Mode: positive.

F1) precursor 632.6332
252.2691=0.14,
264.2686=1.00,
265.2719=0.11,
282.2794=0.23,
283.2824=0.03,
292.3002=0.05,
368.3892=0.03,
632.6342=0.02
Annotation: Lipid: Cer 18:1;O2/24:0 (C42H83NO3, [M+H-H2O]+). Elutes at 65.3 min.
Annotated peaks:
  252.2691: C17H34N+
  264.2686: C18H34N+
  282.2794: C18H36NO+
  292.3002: C20H38N+
  632.6342: C42H82NO2+ precursor

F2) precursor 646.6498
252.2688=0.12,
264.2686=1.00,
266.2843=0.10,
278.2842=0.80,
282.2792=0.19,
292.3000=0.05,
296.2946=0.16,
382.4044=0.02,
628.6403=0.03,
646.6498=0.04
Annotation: Level 3: Cer 43:1;O2 | C43H85NO3 | [M+H-H2O]+. Elutes at 66.1 min.
Annotated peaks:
  252.2688: C17H34N+
  264.2686: C18H34N+
  266.2843: C18H36N+
  278.2842: C19H36N+
  282.2792: C18H36NO+
  292.3000: C20H38N+
  296.2946: C19H38NO+
  646.6498: C43H84NO2+ precursor

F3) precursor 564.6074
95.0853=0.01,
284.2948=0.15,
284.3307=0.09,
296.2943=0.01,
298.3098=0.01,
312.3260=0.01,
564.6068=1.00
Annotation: Ion C38H78NO+, likely [M+H]+ of C38H77NO; structure open. Estimated probability 0.97. Elutes at 66.7 min.
Chance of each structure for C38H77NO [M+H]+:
  CCCCCCCCCCCCCCCCCCCCNC(=O)CCCCCCCCCCCCCCCCC (in silico) (0.11)
  N-octadecylicosanamide, CCCCCCCCCCCCCCCCCCCC(=O)NCCCCCCCCCCCCCCCCCC (0.07)
  CCCCCCCCCCCCCCCCCCCNC(=O)CCCCCCCCCCCCCCCCCC (in silico) (0.07)
  not listed (0.75)
Annotated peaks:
  95.0853: C7H11+
  284.2948: C18H38NO+
  284.3307: C19H42N+
  312.3260: C20H42NO+
  564.6068: C38H78NO+ precursor

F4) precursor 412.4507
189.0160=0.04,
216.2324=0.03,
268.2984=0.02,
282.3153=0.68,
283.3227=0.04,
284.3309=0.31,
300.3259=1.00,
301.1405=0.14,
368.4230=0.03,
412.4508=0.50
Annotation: Ion C27H58NO+, likely [M]+ of C27H58NO; structure open. Estimated probability 0.92. Elutes at 66.8 min.
Annotated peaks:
  282.3153: C19H40N+
  284.3309: C19H42N+
  300.3259: C19H42NO+
  412.4508: C27H58NO+ precursor

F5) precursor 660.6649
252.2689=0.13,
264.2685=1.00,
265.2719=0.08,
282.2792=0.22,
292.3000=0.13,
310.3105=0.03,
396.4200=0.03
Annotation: Lipid: Cer 18:1;O2/26:0 (C44H87NO3, [M+H-H2O]+). Elutes at 66.9 min.
Annotated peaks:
  252.2689: C17H34N+
  264.2685: C18H34N+
  282.2792: C18H36NO+
  292.3000: C20H38N+

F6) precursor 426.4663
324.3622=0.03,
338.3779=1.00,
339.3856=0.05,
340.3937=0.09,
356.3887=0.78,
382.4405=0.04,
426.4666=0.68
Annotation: The ion is C28H60NO+. Estimated probability 0.98. Elutes at 68.1 min.
Annotated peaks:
  338.3779: C23H48N+ (C5H12O lost)
  340.3937: C23H50N+ (C5H10O lost)
  356.3887: C23H50NO+ (C5H10 lost)
  382.4405: C26H56N+ (C2H4O lost)
  426.4666: C28H60NO+ precursor

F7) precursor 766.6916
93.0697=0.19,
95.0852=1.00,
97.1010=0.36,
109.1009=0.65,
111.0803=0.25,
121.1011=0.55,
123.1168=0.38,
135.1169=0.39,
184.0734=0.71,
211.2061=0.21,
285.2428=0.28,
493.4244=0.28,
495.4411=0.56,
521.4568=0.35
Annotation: Level 3: TG 44:1 | C47H88O6 | [M+NH4]+. Elutes at 68.7 min.
Annotated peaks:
  93.0697: C7H9+
  95.0852: C7H11+
  97.1010: C7H13+
  109.1009: C8H13+
  111.0803: C7H11O+
  121.1011: C9H13+
  123.1168: C9H15+
  135.1169: C10H15+
  211.2061: C14H27O+
  285.2428: C17H33O3+
  493.4244: C31H57O4+
  495.4411: C31H59O4+
  521.4568: C33H61O4+

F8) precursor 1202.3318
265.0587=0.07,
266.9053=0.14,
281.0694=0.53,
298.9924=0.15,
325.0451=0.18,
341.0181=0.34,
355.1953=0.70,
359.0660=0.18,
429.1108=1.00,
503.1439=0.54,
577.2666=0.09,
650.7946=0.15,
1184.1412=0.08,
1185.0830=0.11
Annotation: No confident match or formula. Elutes at 69.5 min.

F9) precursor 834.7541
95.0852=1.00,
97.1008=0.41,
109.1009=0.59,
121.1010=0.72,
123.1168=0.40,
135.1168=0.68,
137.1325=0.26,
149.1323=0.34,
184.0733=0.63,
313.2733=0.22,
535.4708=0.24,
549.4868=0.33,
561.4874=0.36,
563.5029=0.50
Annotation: [M+NH4]+ of TG 49:2, C52H96O6 (rule-based lipid annotation). Elutes at 70.2 min.
Annotated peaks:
  95.0852: C7H11+
  97.1008: C7H13+
  109.1009: C8H13+
  121.1010: C9H13+
  123.1168: C9H15+
  135.1168: C10H15+
  137.1325: C10H17+
  149.1323: C11H17+
  313.2733: C19H37O3+
  535.4708: C34H63O4+
  549.4868: C35H65O4+
  561.4874: C36H65O4+
  563.5029: C36H67O4+

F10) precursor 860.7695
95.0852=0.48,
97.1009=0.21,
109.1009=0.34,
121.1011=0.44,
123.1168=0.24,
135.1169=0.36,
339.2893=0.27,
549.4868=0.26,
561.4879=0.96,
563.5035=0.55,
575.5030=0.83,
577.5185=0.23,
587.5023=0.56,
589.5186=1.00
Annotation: Lipid: TG 51:3 (C54H98O6, [M+NH4]+). Elutes at 70.3 min.
Annotated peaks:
  95.0852: C7H11+
  97.1009: C7H13+
  109.1009: C8H13+
  121.1011: C9H13+
  123.1168: C9H15+
  135.1169: C10H15+
  339.2893: C21H39O3+
  549.4868: C35H65O4+
  561.4879: C36H65O4+
  563.5035: C36H67O4+
  575.5030: C37H67O4+
  577.5185: C37H69O4+
  587.5023: C38H67O4+
  589.5186: C38H69O4+

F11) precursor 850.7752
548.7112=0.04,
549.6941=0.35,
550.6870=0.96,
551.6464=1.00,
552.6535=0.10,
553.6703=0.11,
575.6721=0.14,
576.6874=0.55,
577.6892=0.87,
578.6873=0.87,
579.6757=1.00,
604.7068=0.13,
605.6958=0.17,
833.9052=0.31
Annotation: Unassigned. Elutes at 70.5 min.

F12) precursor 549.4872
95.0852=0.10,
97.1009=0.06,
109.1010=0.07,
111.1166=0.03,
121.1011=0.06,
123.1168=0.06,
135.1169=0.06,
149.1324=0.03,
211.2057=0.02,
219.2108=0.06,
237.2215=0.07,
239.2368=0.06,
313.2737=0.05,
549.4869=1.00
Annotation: The ion is C35H65O4+. Likely class: Glycerolipids. Estimated probability 0.99. Elutes at 70.6 min.
Annotated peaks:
  95.0852: C7H11+
  97.1009: C7H13+
  109.1010: C8H13+
  111.1166: C8H15+
  121.1011: C9H13+
  123.1168: C9H15+
  135.1169: C10H15+
  149.1324: C11H17+
  211.2057: C14H27O+
  219.2108: C16H27+
  237.2215: C16H29O+
  239.2368: C16H31O+
  313.2737: C19H37O3+
  549.4869: C35H65O4+ precursor

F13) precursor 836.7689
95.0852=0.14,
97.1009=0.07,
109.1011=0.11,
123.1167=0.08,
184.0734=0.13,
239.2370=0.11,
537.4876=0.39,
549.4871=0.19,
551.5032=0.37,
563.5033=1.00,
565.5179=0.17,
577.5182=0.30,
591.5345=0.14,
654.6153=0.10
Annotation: [M+NH4]+ of TG 49:1, C52H98O6 (rule-based lipid annotation). Sum composition; the individual chains are not resolved. Elutes at 70.8 min.
Annotated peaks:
  95.0852: C7H11+
  97.1009: C7H13+
  109.1011: C8H13+
  123.1167: C9H15+
  239.2370: C16H31O+
  537.4876: C34H65O4+
  549.4871: C35H65O4+
  551.5032: C35H67O4+
  563.5033: C36H67O4+
  565.5179: C36H69O4+
  577.5182: C37H69O4+
  591.5345: C38H71O4+

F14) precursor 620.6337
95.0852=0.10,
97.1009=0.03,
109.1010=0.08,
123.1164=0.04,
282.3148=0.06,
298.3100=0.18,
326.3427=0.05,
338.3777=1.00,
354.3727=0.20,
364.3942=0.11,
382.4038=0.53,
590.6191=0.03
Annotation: The ion is C41H82NO2+. Estimated probability 0.97. Elutes at 70.9 min.
Annotated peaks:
  95.0852: C7H11+
  109.1010: C8H13+
  282.3148: C19H40N+
  298.3100: C19H40NO+
  326.3427: C21H44NO+
  338.3777: C23H48N+
  354.3727: C23H48NO+
  364.3942: C25H50N+
  382.4038: C25H52NO+

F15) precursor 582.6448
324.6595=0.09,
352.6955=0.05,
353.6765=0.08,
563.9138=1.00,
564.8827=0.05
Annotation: No annotation. Elutes at 70.9 min.

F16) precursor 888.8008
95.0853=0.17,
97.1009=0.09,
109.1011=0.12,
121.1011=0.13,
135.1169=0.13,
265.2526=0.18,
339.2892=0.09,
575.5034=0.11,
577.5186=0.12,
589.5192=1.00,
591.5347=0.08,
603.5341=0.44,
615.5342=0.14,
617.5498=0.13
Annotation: triacylglycerol; TG 53:3; C56H102O6; [M+NH4]+. Elutes at 70.9 min.
Annotated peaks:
  95.0853: C7H11+
  97.1009: C7H13+
  109.1011: C8H13+
  121.1011: C9H13+
  135.1169: C10H15+
  265.2526: C18H33O+
  339.2892: C21H39O3+
  575.5034: C37H67O4+
  577.5186: C37H69O4+
  589.5192: C38H69O4+
  591.5347: C38H71O4+
  603.5341: C39H71O4+
  615.5342: C40H71O4+
  617.5498: C40H73O4+

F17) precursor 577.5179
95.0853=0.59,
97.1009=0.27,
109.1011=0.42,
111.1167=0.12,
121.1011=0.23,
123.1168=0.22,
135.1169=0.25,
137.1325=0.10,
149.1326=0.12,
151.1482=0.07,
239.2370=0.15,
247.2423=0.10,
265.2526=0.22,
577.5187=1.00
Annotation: The ion is C37H69O4+. Estimated probability 1.00. Elutes at 71.2 min.
Annotated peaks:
  95.0853: C7H11+
  97.1009: C7H13+
  109.1011: C8H13+
  111.1167: C8H15+
  121.1011: C9H13+
  123.1168: C9H15+
  135.1169: C10H15+
  137.1325: C10H17+
  149.1326: C11H17+
  151.1482: C11H19+
  239.2370: C16H31O+
  247.2423: C18H31+
  265.2526: C18H33O+
  577.5187: C37H69O4+ precursor

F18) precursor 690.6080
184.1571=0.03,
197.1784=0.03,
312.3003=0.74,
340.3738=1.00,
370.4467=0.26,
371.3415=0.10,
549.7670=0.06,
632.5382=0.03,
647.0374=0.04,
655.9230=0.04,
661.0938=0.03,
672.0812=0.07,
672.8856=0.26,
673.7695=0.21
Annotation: Unassigned. Elutes at 71.5 min.

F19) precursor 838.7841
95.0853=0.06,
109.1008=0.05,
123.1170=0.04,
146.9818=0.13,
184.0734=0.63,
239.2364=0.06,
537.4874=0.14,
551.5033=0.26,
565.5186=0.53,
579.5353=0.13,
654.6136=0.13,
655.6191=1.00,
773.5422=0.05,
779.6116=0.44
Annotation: triacylglycerol; TG 49:0; C52H100O6; [M+NH4]+. Only the total of carbons and double bonds is known. Elutes at 71.7 min.
Annotated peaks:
  95.0853: C7H11+
  109.1008: C8H13+
  123.1170: C9H15+
  239.2364: C16H31O+
  537.4874: C34H65O4+
  551.5033: C35H67O4+
  565.5186: C36H69O4+
  579.5353: C37H71O4+

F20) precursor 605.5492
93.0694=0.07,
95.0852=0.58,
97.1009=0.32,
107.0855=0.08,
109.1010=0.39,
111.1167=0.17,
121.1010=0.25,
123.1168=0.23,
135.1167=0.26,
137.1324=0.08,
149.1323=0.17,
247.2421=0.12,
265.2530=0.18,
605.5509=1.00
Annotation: Ion C39H73O4+, likely [M+H-H2O]+ of C39H74O5; structure open. Likely class: Glycerolipids. Estimated probability 0.94. Elutes at 72.1 min.
Annotated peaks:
  93.0694: C7H9+
  95.0852: C7H11+
  97.1009: C7H13+
  107.0855: C8H11+
  109.1010: C8H13+
  111.1167: C8H15+
  121.1010: C9H13+
  123.1168: C9H15+
  135.1167: C10H15+
  137.1324: C10H17+
  149.1323: C11H17+
  247.2421: C18H31+
  265.2530: C18H33O+
  605.5509: C39H73O4+ precursor

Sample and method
Source: Homo sapiens
Instrument: LTQ Orbitrap Velos
Study design: Primary human lung fibroblasts were infected with recombinant MERS coronavirus (icMERS-CoV) or mock-infected, and cells were collected over a 0 to 48 h time course for lipidomics. The design compares infected with time-matched mock cells, with five replicates per condition.
Method: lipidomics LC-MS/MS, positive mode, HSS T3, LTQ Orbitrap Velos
Treatment: icMERS-CoV infection
Material: primary lung fibroblasts
Time: 48 h
Title: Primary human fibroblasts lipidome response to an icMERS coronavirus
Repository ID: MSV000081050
